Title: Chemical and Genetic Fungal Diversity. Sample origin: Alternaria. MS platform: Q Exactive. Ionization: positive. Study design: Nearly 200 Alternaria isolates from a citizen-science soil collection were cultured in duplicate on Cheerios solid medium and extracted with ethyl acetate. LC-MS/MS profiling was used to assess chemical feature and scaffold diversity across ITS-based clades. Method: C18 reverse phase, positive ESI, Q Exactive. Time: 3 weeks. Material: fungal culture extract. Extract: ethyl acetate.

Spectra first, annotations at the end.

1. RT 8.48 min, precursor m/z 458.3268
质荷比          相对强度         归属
57.0702      8            C4H9+
69.0700      31           C5H9+
81.0699      10           C6H9+
83.0856      13           C6H11+
95.0855      10           C7H11+
107.0855     7            C8H11+
109.0649     14           C7H9O+
125.1326     9            C9H17+
149.1325     27           C11H17+
191.1067     12           C12H15O2+
219.2108     7            C16H27+
309.2787     10           C20H37O2+
315.2317     100          C21H31O2+
316.2350     13
2. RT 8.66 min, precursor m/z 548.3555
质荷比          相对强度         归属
69.0700      5            C5H9+
81.0700      4
83.0855      4
95.0856      5            C7H11+
166.0838     3
192.0632     100          C8H11NNaO3+
193.0668     4
210.0737     29           C8H13NNaO4+
309.2787     4
339.2891     12           C21H39O3+
379.2813     9            C21H40NaO4+
447.2716     7            C24H40NaO6+
548.3556     35           precursor
3. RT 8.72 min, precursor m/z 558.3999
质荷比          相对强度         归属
67.0544      37           C5H7+
69.0700      31           C5H9+
81.0699      52           C6H9+
95.0855      63           C7H11+
109.1013     33           C8H13+
179.0704     32           C10H11O3+
181.0494     51           C9H9O4+
207.0649     28           C11H11O4+
209.0808     34           C11H13O4+
253.0709     100          C12H13O6+
263.1280     54           C15H19O4+
281.1382     29           C15H21O5+
309.1334     52
439.2689     49
4. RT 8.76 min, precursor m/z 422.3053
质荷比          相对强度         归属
69.0700      21           C5H9+
95.0855      14           C7H11+
119.0491     13           C8H7O+
119.0855     13           C9H11+
168.1018     22           C9H14NO2+
175.1481     21           C13H19+
203.1066     22           C13H15O2+
241.1949     24           C18H25+
246.1488     51           C15H20NO2+
272.1643     30           C17H22NO2+
286.1801     17           C18H24NO2+
298.1796     20           C19H24NO2+
300.1954     15           C19H26NO2+
422.3053     100          precursor
5. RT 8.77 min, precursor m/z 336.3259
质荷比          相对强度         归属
67.0543      48           C5H7+
69.0700      72           C5H9+
81.0699      91           C6H9+
83.0855      75           C6H11+
95.0855      96           C7H11+
97.1012      58           C7H13+
109.1012     68           C8H13+
121.1012     32           C9H13+
123.1168     39           C9H15+
135.1168     32           C10H15+
229.9593     44
301.2888     36           C22H37+ loss of H2O + NH3
319.2993     100          C22H39O+ loss of NH3
336.3258     62           precursor
6. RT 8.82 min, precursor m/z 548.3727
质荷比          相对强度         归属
57.0702      11           C4H9+
69.0700      53           C5H9+
81.0699      10           C6H9+
83.0855      16           C6H11+
132.0444     42           C8H6NO+
148.0393     15           C8H6NO2+
150.0549     100          C8H8NO2+
185.0807     13           C9H13O4+
393.3149     17           C28H41O+
420.2894     11           C28H38NO2+
512.3520     15           C35H46NO2+ loss of 2 H2O
530.3626     62           C35H48NO3+ loss of H2O
531.3657     13
548.3797     34           precursor
7. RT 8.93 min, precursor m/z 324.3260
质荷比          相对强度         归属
57.0702      18           C4H9+
62.0603      100          C2H8NO+
67.0544      13           C5H7+
69.0700      24           C5H9+
71.0856      13           C5H11+
81.0699      20           C6H9+
83.0855      28           C6H11+
95.0855      25           C7H11+
97.1012      26           C7H13+
109.1012     16           C8H13+
284.2947     32           C18H38NO+ loss of C3H4
289.2889     13           C21H37+ loss of H2O + NH3
307.2998     17           C21H39O+ loss of NH3
324.3265     56           precursor
8. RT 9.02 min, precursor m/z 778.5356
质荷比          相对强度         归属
67.0543      6            C5H7+
81.0699      9            C6H9+
86.0964      44           C5H12N+
95.0855      10           C7H11+
109.1012     5            C8H13+
146.9817     100          C2H5NaO4P+
184.0733     9
188.0082     5            C4H8NNaO4P+
573.4870     11
595.4692     39
596.4722     11
719.4608     24           C39H69NaO8P+ loss of C3H9N
720.4649     8
778.5345     25           precursor
9. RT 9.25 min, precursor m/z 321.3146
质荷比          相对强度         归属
55.0546      14           C4H7+
57.0702      18           C4H9+
67.0544      15           C5H7+
69.0700      40           C5H9+
81.0699      32           C6H9+
83.0855      43           C6H11+
95.0855      38           C7H11+
97.1012      41           C7H13+
109.1012     24           C8H13+
111.1168     20           C8H15+
121.1012     14           C9H13+
135.1168     16           C10H15+
303.3046     23           C22H39+ loss of H2O
321.3149     100          precursor
10. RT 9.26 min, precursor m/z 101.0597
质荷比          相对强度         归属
55.0546      100          C4H7+ loss of CH2O2
57.0702      5
58.0291      3
59.0494      30           C3H7O+ loss of C2H2O
59.0606      16
60.0447      5
83.0491      22           C5H7O+ loss of H2O
83.0855      4
101.0598     43           precursor
11. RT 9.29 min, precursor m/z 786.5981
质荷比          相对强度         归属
86.0964      10           C5H12N+
124.9998     5            C2H6O4P+
184.0734     100          C5H15NO4P+
185.0770     16
186.0778     11
12. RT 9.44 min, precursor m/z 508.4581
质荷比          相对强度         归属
57.0702      27           C4H9+
69.0699      6            C5H9+
71.0856      30           C5H11+
73.0647      5            C4H9O+
81.0699      6            C6H9+
83.0856      7            C6H11+
85.1012      25           C6H13+
89.0597      100
97.1012      7            C7H13+
130.0863     7
133.0860     52
177.1122     12
239.1494     15           C10H23O6+
491.4302     24           C28H59O6+ loss of NH3
13. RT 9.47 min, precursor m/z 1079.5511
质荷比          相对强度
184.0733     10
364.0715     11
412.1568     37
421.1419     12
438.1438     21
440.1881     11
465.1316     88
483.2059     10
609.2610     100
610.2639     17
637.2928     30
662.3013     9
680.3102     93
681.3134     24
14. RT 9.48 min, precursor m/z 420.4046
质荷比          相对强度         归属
57.0702      25           C4H9+
69.0700      7            C5H9+
71.0856      30           C5H11+
81.0698      4
83.0856      5            C6H11+
85.1012      18           C6H13+
89.0597      100
97.1011      4            C7H13+
107.0703     7            C4H11O3+
111.1167     4
130.0865     9
133.0860     27
151.0965     72           C6H15O4+
403.3778     19           C24H51O4+ loss of NH3
15. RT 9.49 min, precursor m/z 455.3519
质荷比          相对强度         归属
55.0546      5            C4H7+
69.0700      4            C5H9+
81.0699      5            C6H9+
85.0648      100          C5H9O+
95.0856      3
113.0597     10           C6H9O2+
155.1430     15           C10H19O+
173.0959     3
244.2639     4
423.3257     4
455.3519     23           precursor
16. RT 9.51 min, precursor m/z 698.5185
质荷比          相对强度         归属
67.0544      27           C5H7+
97.1012      24           C7H13+
100.1121     17
109.1012     45           C8H13+
125.0962     38           C8H13O+
189.1122     40           C9H17O4+
210.1489     65           C12H20NO2+
227.1278     100          C12H19O4+
228.1595     28           C12H22NO3+
306.2791     30           C20H36NO+
399.2375     59           C21H35O7+
493.3886     37           C30H53O5+
509.3834     34           C30H53O6+
663.4823     27           C39H67O8+ loss of H2O + NH3
17. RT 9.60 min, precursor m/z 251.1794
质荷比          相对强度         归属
59.0494      3
155.0856     6            C12H11+ loss of C7H12
157.1012     10           C12H13+ loss of C7H10
169.1013     2            C13H13+ loss of C6H10
171.1166     1            C13H15+ loss of C6H8
181.1009     3            C14H13+ loss of C5H10
183.1169     8            C14H15+ loss of C5H8
195.1169     36           C15H15+ loss of C4H8
196.1215     4
209.1325     14           C16H17+ loss of C3H6
210.1374     2
223.1483     5            C17H19+ loss of C2H4
236.1559     3
251.1794     100          precursor
18. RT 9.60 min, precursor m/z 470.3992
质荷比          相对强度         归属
57.0702      22           C4H9+
69.0700      76           C5H9+
83.0491      35           C5H7O+
83.0855      27           C6H11+
107.0491     55           C7H7O+
125.1328     16           C9H17+
149.0597     17           C9H9O2+
155.0856     20           C12H11+
157.1008     22           C12H13+
163.1117     100          C11H15O+
249.1640     24           C19H21+
251.1795     71           C19H23+
375.3036     23           C28H39+ loss of C3H13NO2
393.3153     49           C28H41O+ loss of C3H11NO
19. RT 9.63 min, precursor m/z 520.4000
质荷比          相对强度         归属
57.0702      21           C4H9+
71.0856      28           C5H11+
149.0961     14           C10H13O+
182.1539     10           C11H20NO+
190.1226     13           C12H16NO+
191.1067     28           C12H15O2+
209.1173     6            C12H17O3+
232.1332     19           C14H18NO2+
250.1438     100          C14H20NO3+
251.1475     8
278.1386     29           C15H20NO4+
296.1491     14           C15H22NO5+
408.2747     12           C23H38NO5+
520.3996     59           precursor
20. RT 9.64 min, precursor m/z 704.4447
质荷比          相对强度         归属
57.0702      2            C4H9+
67.0543      3            C5H7+
81.0700      3            C6H9+
95.0855      6            C7H11+
97.1012      3            C7H13+
109.1012     4            C8H13+
125.0963     3            C8H13O+
227.1277     3            C12H19O4+
232.1300     3
350.1939     11           C17H29NNaO5+
367.2107     2            C20H31O6+
399.2383     4            C21H35O7+
577.3426     4
704.4427     100          precursor

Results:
1 (458.3268): The ion is C28H44NO4+.
2 (548.3555): Likely formula C29H51NO7 ([M+Na]+, ion C29H51NNaO7+).
3 (558.3999): Likely formula C30H52O8 ([M+NH4]+, ion C30H56NO8+). Class: Carboxylic acids and derivatives.
4 (422.3053): Best ion formula, uncertain: C28H40NO2+.
5 (336.3259): Likely formula C22H41NO ([M+H]+, ion C22H42NO+).
6 (548.3727): Best ion formula, uncertain: C35H50NO4+.
7 (324.3260): The ion is C21H42NO+.
8 (778.5356): Likely formula C42H78NO8P ([M+Na]+, ion C42H78NNaO8P+). Class: Glycerophospholipids.
9 (321.3146): The ion is C22H41O+. Class: Fatty Acyls.
10 (101.0597): C5H8O2, seen as [M+H]+. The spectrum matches 5-valerolactone, O=C1CCCCO1 (MSI level 2).
11 (786.5981): Lipid: PC 36:2 (C44H84NO8P, [M+H]+).
12 (508.4581): Likely formula C28H58O6 ([M+NH4]+, ion C28H62NO6+).
Structure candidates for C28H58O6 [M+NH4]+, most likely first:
- 2-[2-[2-[2-(2-octadecoxyethoxy)ethoxy]ethoxy]ethoxy]ethanol, CCCCCCCCCCCCCCCCCCOCCOCCOCCOCCOCCO, p=49%
- other, p=51%
13 (1079.5511): Not annotated.
14 (420.4046): Likely formula C24H50O4 ([M+NH4]+, ion C24H54NO4+). Class: Organooxygen compounds.
Structure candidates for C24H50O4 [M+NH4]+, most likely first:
- 2-[2-(2-octadecoxyethoxy)ethoxy]ethanol, CCCCCCCCCCCCCCCCCCOCCOCCOCCO, p=46%
- CC(C)CCCCCCCCCCCCCCCOCCOCCOCCO (in silico), p=6%
- other, p=48%
15 (455.3519): The ion is C30H47O3+.
16 (698.5185): The ion is C39H72NO9+. Class: Glycerolipids.
17 (251.1794): The ion is C19H23+.
18 (470.3992): Best ion formula, uncertain: C31H52NO2+.
19 (520.4000): Best ion formula, uncertain: C31H54NO5+.
20 (704.4447): Likely formula C36H63N3O9 ([M+Na]+, ion C36H63N3NaO9+). Class: Peptidomimetics.
